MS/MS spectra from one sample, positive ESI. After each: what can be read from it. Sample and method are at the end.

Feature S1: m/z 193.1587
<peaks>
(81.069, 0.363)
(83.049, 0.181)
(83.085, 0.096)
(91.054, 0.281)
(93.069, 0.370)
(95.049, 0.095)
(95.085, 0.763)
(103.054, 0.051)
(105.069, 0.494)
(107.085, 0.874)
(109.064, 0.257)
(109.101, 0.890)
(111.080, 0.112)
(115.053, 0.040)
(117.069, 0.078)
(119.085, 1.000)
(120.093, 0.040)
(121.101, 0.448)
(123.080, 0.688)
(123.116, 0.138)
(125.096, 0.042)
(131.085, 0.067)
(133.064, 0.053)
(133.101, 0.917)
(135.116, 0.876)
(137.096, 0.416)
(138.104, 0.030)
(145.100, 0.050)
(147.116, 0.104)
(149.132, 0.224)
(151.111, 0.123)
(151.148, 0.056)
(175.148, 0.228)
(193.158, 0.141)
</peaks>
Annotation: Composition C13H21O+; not identified further. It comes off at 583 s.
Fragment ions: m/z 81.069 C6H9+ loss of C7H12O; m/z 83.049 C5H7O+ loss of C8H14; m/z 83.085 C6H11+ loss of C7H10O; m/z 91.054 C7H7+ loss of C6H14O; m/z 93.069 C7H9+ loss of C6H12O; m/z 95.049 C6H7O+ loss of C7H14; m/z 95.085 C7H11+ loss of C6H10O; m/z 103.054 C8H7+ loss of C5H14O; m/z 105.069 C8H9+ loss of C5H12O; m/z 107.085 C8H11+ loss of C5H10O; m/z 109.064 C7H9O+ loss of C6H12; m/z 109.101 C8H13+ loss of C5H8O; m/z 111.080 C7H11O+ loss of C6H10; m/z 119.085 C9H11+ loss of C4H10O; m/z 121.101 C9H13+ loss of C4H8O; m/z 123.080 C8H11O+ loss of C5H10; m/z 123.116 C9H15+ loss of C4H6O; m/z 125.096 C8H13O+ loss of C5H8; m/z 131.085 C10H11+ loss of C3H10O; m/z 133.101 C10H13+ loss of C3H8O; m/z 135.116 C10H15+ loss of C3H6O; m/z 137.096 C9H13O+ loss of C4H8; m/z 145.100 C11H13+ loss of C2H8O; m/z 147.116 C11H15+ loss of C2H6O; m/z 149.132 C11H17+ loss of C2H4O; m/z 151.111 C10H15O+ loss of C3H6; m/z 151.148 C11H19+ loss of C2H2O; m/z 175.148 C13H19+ loss of H2O; m/z 193.158 precursor

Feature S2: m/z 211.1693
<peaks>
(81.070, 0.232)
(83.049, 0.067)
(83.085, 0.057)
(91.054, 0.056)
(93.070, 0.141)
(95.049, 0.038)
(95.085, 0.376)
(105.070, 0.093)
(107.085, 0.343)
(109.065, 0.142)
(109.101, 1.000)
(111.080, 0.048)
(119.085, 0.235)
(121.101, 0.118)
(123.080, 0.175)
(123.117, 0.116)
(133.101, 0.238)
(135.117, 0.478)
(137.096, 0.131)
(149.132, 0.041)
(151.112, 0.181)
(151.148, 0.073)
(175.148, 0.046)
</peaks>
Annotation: Composition C13H23O2+; not identified further. It comes off at 583 s.
Fragment ions: m/z 81.070 C6H9+ loss of C7H14O2; m/z 83.049 C5H7O+ loss of C8H16O; m/z 83.085 C6H11+ loss of C7H12O2; m/z 91.054 C7H7+ loss of C6H16O2; m/z 93.070 C7H9+ loss of C6H14O2; m/z 95.085 C7H11+ loss of C6H12O2; m/z 105.070 C8H9+ loss of C5H14O2; m/z 107.085 C8H11+ loss of C5H12O2; m/z 109.065 C7H9O+ loss of C6H14O; m/z 109.101 C8H13+ loss of C5H10O2; m/z 111.080 C7H11O+ loss of C6H12O; m/z 121.101 C9H13+ loss of C4H10O2; m/z 123.080 C8H11O+ loss of C5H12O; m/z 123.117 C9H15+ loss of C4H8O2; m/z 133.101 C10H13+ loss of C3H10O2; m/z 135.117 C10H15+ loss of C3H8O2; m/z 137.096 C9H13O+ loss of C4H10O; m/z 149.132 C11H17+ loss of C2H6O2; m/z 151.112 C10H15O+ loss of C3H8O; m/z 151.148 C11H19+ loss of C2H4O2; m/z 175.148 C13H19+ loss of 2 H2O

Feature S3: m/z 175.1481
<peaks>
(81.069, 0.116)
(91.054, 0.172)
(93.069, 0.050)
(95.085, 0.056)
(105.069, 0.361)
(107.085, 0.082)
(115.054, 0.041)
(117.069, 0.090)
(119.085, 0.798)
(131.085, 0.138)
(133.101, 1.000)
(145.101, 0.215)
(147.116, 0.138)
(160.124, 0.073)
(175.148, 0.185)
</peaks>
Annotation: Composition C13H19+; not identified further. It comes off at 583 s.
Fragment ions: m/z 81.069 C6H9+ loss of C7H10; m/z 91.054 C7H7+ loss of C6H12; m/z 93.069 C7H9+ loss of C6H10; m/z 95.085 C7H11+ loss of C6H8; m/z 105.069 C8H9+ loss of C5H10; m/z 107.085 C8H11+ loss of C5H8; m/z 117.069 C9H9+ loss of C4H10; m/z 119.085 C9H11+ loss of C4H8; m/z 131.085 C10H11+ loss of C3H8; m/z 133.101 C10H13+ loss of C3H6; m/z 145.101 C11H13+ loss of C2H6; m/z 147.116 C11H15+ loss of C2H4; m/z 175.148 precursor

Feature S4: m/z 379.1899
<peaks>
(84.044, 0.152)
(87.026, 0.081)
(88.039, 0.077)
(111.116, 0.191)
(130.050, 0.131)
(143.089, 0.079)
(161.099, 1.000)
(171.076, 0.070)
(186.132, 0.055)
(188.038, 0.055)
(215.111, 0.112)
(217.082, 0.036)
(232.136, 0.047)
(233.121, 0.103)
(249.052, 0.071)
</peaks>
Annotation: Ion C16H31N2O6S+, likely [M+H]+ of C16H30N2O6S; structure open. Class: Carboxylic acids and derivatives. It comes off at 586 s.
Fragment ions: m/z 84.044 C4H6NO+; m/z 87.026 C4H7S+; m/z 88.039 C3H6NO2+; m/z 111.116 C8H15+; m/z 130.050 C5H8NO3+; m/z 143.089 C8H15S+; m/z 161.099 C8H17OS+; m/z 171.076 C7H11N2O3+; m/z 232.136 C11H22NO2S+ loss of C5H9NO4; m/z 249.052 C8H13N2O5S+ loss of C8H18O

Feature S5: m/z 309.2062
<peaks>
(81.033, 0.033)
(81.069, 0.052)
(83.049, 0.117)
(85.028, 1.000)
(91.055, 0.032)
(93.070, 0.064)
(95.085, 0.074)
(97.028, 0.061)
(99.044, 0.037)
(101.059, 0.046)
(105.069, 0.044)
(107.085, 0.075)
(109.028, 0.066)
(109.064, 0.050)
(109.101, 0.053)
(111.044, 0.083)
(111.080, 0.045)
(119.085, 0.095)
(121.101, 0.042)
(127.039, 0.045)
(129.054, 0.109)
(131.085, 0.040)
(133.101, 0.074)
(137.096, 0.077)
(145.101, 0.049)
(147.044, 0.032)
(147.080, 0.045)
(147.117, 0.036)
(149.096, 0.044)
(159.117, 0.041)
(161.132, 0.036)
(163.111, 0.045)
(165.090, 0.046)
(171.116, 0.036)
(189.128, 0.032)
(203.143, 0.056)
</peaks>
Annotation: Composition C18H29O4+; not identified further. It comes off at 588 s.
Fragment ions: m/z 81.069 C6H9+; m/z 83.049 C5H7O+; m/z 85.028 C4H5O2+; m/z 93.070 C7H9+; m/z 95.085 C7H11+; m/z 97.028 C5H5O2+; m/z 101.059 C5H9O2+; m/z 105.069 C8H9+; m/z 107.085 C8H11+; m/z 109.028 C6H5O2+; m/z 109.064 C7H9O+; m/z 109.101 C8H13+; m/z 111.044 C6H7O2+ loss of C12H22O2; m/z 111.080 C7H11O+ loss of C11H18O3; m/z 119.085 C9H11+ loss of C9H18O4; m/z 121.101 C9H13+ loss of C9H16O4; m/z 127.039 C6H7O3+ loss of C12H22O; m/z 129.054 C6H9O3+ loss of C12H20O; m/z 131.085 C10H11+ loss of C8H18O4; m/z 133.101 C10H13+ loss of C8H16O4; m/z 137.096 C9H13O+ loss of C9H16O3; m/z 145.101 C11H13+ loss of C7H16O4; m/z 147.080 C10H11O+ loss of C8H18O3; m/z 149.096 C10H13O+ loss of C8H16O3; m/z 159.117 C12H15+ loss of C6H14O4; m/z 163.111 C11H15O+ loss of C7H14O3; m/z 165.090 C10H13O2+ loss of C8H16O2; m/z 203.143 C14H19O+ loss of C4H10O3

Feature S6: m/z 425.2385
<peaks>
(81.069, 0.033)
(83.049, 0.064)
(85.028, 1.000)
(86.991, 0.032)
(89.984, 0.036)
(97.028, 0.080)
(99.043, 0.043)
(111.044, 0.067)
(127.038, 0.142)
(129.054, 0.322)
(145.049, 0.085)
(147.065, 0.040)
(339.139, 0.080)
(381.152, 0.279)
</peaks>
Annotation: Ion C19H37O10+, likely [M+H]+ of C19H36O10; structure open. Class: Fatty Acyls. It comes off at 589 s.
Fragment ions: m/z 83.049 C5H7O+; m/z 85.028 C4H5O2+; m/z 97.028 C5H5O2+; m/z 99.043 C5H7O2+; m/z 111.044 C6H7O2+; m/z 127.038 C6H7O3+; m/z 129.054 C6H9O3+; m/z 145.049 C6H9O4+; m/z 147.065 C6H11O4+

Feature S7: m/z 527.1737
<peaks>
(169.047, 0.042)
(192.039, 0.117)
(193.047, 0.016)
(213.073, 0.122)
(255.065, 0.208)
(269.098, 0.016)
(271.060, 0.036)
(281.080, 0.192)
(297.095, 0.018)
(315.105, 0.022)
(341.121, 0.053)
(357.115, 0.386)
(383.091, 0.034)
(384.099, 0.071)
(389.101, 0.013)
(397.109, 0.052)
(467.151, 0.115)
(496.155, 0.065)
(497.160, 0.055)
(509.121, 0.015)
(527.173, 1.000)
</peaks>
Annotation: Ion C22H32NaO13+, likely [M+Na]+ of C22H32O13; structure open. It comes off at 589 s.
Fragment ions: m/z 169.047 C6H10NaO4+; m/z 192.039 C8H9NaO4+•; m/z 193.047 C8H10NaO4+; m/z 213.073 C8H14NaO5+; m/z 255.065 C15H11O4+; m/z 269.098 C11H18NaO6+; m/z 271.060 C15H11O5+; m/z 281.080 C17H13O4+; m/z 297.095 C14H17O7+; m/z 341.121 C14H22NaO8+ loss of C8H10O5; m/z 357.115 C14H22NaO9+ loss of C8H10O4; m/z 397.109 C16H22NaO10+ loss of C6H10O3; m/z 467.151 C20H28NaO11+ loss of C2H4O2; m/z 496.155 C21H29NaO12+•; m/z 497.160 C21H30NaO12+ loss of CH2O; m/z 527.173 precursor

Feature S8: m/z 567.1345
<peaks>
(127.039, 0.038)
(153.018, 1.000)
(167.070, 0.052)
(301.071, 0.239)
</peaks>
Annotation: Not annotated. It comes off at 590 s.

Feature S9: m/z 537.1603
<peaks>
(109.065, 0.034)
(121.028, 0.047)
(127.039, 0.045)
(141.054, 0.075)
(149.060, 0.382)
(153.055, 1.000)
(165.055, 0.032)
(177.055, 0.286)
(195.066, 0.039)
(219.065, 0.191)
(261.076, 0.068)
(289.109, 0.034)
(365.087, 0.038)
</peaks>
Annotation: Ion C25H29O13+, likely [M+H]+ of C25H28O13; structure open. It comes off at 591 s.
Fragment ions: m/z 121.028 C7H5O2+; m/z 127.039 C6H7O3+; m/z 141.054 C7H9O3+; m/z 149.060 C9H9O2+; m/z 153.055 C8H9O3+; m/z 177.055 C10H9O3+; m/z 219.065 C12H11O4+

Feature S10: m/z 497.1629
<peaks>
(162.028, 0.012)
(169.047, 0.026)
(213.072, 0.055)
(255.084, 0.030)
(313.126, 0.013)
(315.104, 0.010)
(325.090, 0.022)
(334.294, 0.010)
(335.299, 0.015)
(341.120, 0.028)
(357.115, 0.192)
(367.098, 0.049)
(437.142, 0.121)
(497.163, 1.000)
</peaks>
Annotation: Ion C21H30NaO12+, likely [M+Na]+ of C21H30O12; structure open. It comes off at 594 s.
Fragment ions: m/z 169.047 C6H10NaO4+; m/z 213.072 C8H14NaO5+; m/z 255.084 C10H16NaO6+; m/z 313.126 C13H22NaO7+ loss of C8H8O5; m/z 315.104 C12H20NaO8+ loss of C9H10O4; m/z 341.120 C14H22NaO8+ loss of C7H8O4; m/z 357.115 C14H22NaO9+ loss of C7H8O3; m/z 367.098 C15H20NaO9+ loss of C6H10O3; m/z 497.163 precursor

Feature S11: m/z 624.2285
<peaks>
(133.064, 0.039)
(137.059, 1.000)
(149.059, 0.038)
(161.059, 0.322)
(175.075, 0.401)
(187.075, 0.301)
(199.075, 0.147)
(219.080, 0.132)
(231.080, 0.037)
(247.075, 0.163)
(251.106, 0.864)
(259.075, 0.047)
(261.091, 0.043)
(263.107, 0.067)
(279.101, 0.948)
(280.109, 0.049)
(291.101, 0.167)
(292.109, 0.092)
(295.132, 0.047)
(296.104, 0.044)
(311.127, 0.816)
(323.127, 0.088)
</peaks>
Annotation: Ion C29H38NO14+, likely [M+NH4]+ of C29H34O14; structure open. Class: 2-arylbenzofuran flavonoids. It comes off at 595 s.
Fragment ions: m/z 137.059 C8H9O2+; m/z 161.059 C10H9O2+; m/z 175.075 C11H11O2+; m/z 187.075 C12H11O2+; m/z 199.075 C13H11O2+; m/z 219.080 C16H11O+; m/z 247.075 C17H11O2+; m/z 251.106 C17H15O2+; m/z 259.075 C18H11O2+; m/z 261.091 C18H13O2+; m/z 263.107 C18H15O2+; m/z 279.101 C18H15O3+; m/z 291.101 C19H15O3+; m/z 295.132 C19H19O3+; m/z 311.127 C19H19O4+; m/z 323.127 C20H19O4+
Chance of each structure for C29H34O14 [M+NH4]+: COc1cc(C2Oc3c(OC)cc(C=CCOC4OC(COC(=O)CC(=O)O)C(O)C(O)C4O)cc3C2CO)ccc1O (in silico) (10%); other (90%)

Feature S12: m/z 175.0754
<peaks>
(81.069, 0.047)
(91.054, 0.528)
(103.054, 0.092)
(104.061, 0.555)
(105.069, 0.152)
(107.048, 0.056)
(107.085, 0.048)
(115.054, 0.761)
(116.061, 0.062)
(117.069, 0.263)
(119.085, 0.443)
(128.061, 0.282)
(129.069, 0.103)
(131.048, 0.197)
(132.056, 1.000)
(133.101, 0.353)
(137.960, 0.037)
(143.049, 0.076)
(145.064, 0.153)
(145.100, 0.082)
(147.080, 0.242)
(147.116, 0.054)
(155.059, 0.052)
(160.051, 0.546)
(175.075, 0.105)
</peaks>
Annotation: Composition C11H11O2+; not identified further. Co-elutes with S11, which gives this ion as a fragment: possibly formed in the source. It comes off at 595 s.
Fragment ions: m/z 91.054 C7H7+ loss of C4H4O2; m/z 103.054 C8H7+ loss of C3H4O2; m/z 104.061 C8H8+•; m/z 105.069 C8H9+ loss of C3H2O2; m/z 107.048 C7H7O+ loss of C4H4O; m/z 115.054 C9H7+ loss of C2H4O2; m/z 117.069 C9H9+ loss of C2H2O2; m/z 119.085 C9H11+ loss of C2O2; m/z 128.061 C10H8+•; m/z 129.069 C10H9+ loss of CH2O2; m/z 131.048 C9H7O+ loss of C2H4O; m/z 132.056 C9H8O+•; m/z 143.049 C10H7O+ loss of CH4O; m/z 145.064 C10H9O+ loss of CH2O; m/z 147.080 C10H11O+ loss of CO; m/z 160.051 C10H8O2+•; m/z 175.075 precursor

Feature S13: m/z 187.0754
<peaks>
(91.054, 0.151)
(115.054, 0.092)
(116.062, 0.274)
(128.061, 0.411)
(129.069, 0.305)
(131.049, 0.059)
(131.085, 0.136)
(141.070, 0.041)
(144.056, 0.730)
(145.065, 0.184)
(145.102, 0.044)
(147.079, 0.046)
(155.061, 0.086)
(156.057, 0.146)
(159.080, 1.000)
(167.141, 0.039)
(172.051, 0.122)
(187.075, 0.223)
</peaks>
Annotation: Composition C12H11O2+; not identified further. It comes off at 595 s.
Fragment ions: m/z 91.054 C7H7+ loss of C5H4O2; m/z 115.054 C9H7+ loss of C3H4O2; m/z 116.062 C9H8+•; m/z 128.061 C10H8+•; m/z 129.069 C10H9+ loss of C2H2O2; m/z 131.049 C9H7O+ loss of C3H4O; m/z 131.085 C10H11+ loss of C2O2; m/z 141.070 C11H9+ loss of CH2O2; m/z 144.056 C10H8O+•; m/z 145.065 C10H9O+ loss of C2H2O; m/z 156.057 C11H8O+•; m/z 159.080 C11H11O+ loss of CO; m/z 172.051 C11H8O2+•; m/z 187.075 precursor

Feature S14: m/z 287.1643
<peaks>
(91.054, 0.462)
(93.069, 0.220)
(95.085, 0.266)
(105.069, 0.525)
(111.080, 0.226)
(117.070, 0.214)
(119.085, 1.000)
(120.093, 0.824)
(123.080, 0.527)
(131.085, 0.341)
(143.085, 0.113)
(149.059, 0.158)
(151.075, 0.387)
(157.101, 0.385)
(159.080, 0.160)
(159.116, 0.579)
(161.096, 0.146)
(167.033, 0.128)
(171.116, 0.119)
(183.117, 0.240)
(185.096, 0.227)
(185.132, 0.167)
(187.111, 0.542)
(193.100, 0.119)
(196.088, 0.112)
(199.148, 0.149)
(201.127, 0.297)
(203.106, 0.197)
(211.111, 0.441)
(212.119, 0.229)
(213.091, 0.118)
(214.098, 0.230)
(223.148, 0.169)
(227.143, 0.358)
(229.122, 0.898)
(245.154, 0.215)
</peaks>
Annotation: Composition C18H23O3+; not identified further. It comes off at 597 s.
Fragment ions: m/z 91.054 C7H7+ loss of C11H16O3; m/z 93.069 C7H9+ loss of C11H14O3; m/z 95.085 C7H11+ loss of C11H12O3; m/z 105.069 C8H9+ loss of C10H14O3; m/z 111.080 C7H11O+ loss of C11H12O2; m/z 117.070 C9H9+ loss of C9H14O3; m/z 119.085 C9H11+ loss of C9H12O3; m/z 120.093 C9H12+•; m/z 123.080 C8H11O+ loss of C10H12O2; m/z 131.085 C10H11+ loss of C8H12O3; m/z 143.085 C11H11+ loss of C7H12O3; m/z 149.059 C9H9O2+ loss of C9H14O; m/z 151.075 C9H11O2+ loss of C9H12O; m/z 157.101 C12H13+ loss of C6H10O3; m/z 159.080 C11H11O+ loss of C7H12O2; m/z 159.116 C12H15+ loss of C6H8O3; m/z 161.096 C11H13O+ loss of C7H10O2; m/z 171.116 C13H15+ loss of C5H8O3; m/z 183.117 C14H15+ loss of C4H8O3; m/z 185.096 C13H13O+ loss of C5H10O2; m/z 185.132 C14H17+ loss of C4H6O3; m/z 187.111 C13H15O+ loss of C5H8O2; m/z 193.100 C15H13+ loss of C3H10O3; m/z 196.088 C14H12O+•; m/z 199.148 C15H19+ loss of C3H4O3; m/z 201.127 C14H17O+ loss of C4H6O2; m/z 203.106 C13H15O2+ loss of C5H8O; m/z 211.111 C15H15O+ loss of C3H8O2; m/z 212.119 C15H16O+•; m/z 213.091 C14H13O2+ loss of C4H10O; m/z 214.098 C14H14O2+•; m/z 223.148 C17H19+ loss of CH2O2 + H2O; m/z 227.143 C16H19O+ loss of C2H4O2; m/z 229.122 C15H17O2+ loss of C3H6O; m/z 245.154 C16H21O2+ loss of C2H2O

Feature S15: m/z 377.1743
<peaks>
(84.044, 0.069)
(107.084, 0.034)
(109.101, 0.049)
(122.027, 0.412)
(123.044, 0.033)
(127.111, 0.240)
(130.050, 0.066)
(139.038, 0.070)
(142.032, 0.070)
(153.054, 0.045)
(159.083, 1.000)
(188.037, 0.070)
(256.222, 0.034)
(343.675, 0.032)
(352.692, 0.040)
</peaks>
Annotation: Ion C16H29N2O6S+, likely [M+H]+ of C16H28N2O6S; structure open. Class: Carboxylic acids and derivatives. It comes off at 598 s.
Fragment ions: m/z 84.044 C4H6NO+; m/z 109.101 C8H13+; m/z 122.027 C3H8NO2S+; m/z 127.111 C8H15O+; m/z 130.050 C5H8NO3+; m/z 139.038 C7H7O3+; m/z 142.032 C6H8NOS+; m/z 153.054 C8H9O3+; m/z 159.083 C8H15OS+; m/z 188.037 C7H10NO3S+ loss of C9H19NO3

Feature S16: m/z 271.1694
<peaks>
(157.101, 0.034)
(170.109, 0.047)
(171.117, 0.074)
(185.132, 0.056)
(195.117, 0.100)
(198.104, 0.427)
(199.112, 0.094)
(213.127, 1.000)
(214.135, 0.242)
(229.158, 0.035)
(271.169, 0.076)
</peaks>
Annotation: Composition C18H23O2+; not identified further. It comes off at 600 s.
Fragment ions: m/z 171.117 C13H15+ loss of C5H8O2; m/z 185.132 C14H17+ loss of C4H6O2; m/z 195.117 C15H15+ loss of C3H8O2; m/z 198.104 C14H14O+•; m/z 199.112 C14H15O+ loss of C4H8O; m/z 213.127 C15H17O+ loss of C3H6O; m/z 214.135 C15H18O+•; m/z 271.169 precursor

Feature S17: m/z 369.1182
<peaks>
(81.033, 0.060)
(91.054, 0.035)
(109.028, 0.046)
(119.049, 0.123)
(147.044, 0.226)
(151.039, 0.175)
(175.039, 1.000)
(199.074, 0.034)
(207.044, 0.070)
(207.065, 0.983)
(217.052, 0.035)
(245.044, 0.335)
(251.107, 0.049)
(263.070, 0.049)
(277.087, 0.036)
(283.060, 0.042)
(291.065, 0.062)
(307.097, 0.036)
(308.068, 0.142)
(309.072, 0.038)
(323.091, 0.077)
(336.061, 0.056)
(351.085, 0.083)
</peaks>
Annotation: Composition C17H21O9+; not identified further. It comes off at 600 s.
Fragment ions: m/z 81.033 C5H5O+; m/z 109.028 C6H5O2+; m/z 119.049 C8H7O+; m/z 147.044 C9H7O2+; m/z 151.039 C8H7O3+; m/z 175.039 C10H7O3+ loss of C7H14O6; m/z 207.065 C11H11O4+ loss of C6H10O5; m/z 283.060 C16H11O5+ loss of CH10O4

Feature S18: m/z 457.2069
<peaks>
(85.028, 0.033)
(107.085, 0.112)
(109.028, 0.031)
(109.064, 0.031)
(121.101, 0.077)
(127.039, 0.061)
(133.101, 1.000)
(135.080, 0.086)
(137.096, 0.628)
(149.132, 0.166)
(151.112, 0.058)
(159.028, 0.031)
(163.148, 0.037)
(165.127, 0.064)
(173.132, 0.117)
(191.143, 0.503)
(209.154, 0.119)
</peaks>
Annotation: Composition C22H33O10+; not identified further. Class: Fatty Acyls. It comes off at 601 s.
Fragment ions: m/z 107.085 C8H11+; m/z 121.101 C9H13+; m/z 127.039 C6H7O3+; m/z 133.101 C10H13+; m/z 135.080 C9H11O+; m/z 137.096 C9H13O+; m/z 149.132 C11H17+; m/z 151.112 C10H15O+; m/z 165.127 C11H17O+; m/z 173.132 C13H17+; m/z 191.143 C13H19O+; m/z 209.154 C13H21O2+

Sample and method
Acquired on: Orbitrap Fusion
Sample: run type: pooled QC; method: HSS T3 reversed-phase LC, positive ESI, Orbitrap Fusion
Data set: Sorghum Root Metabolomics
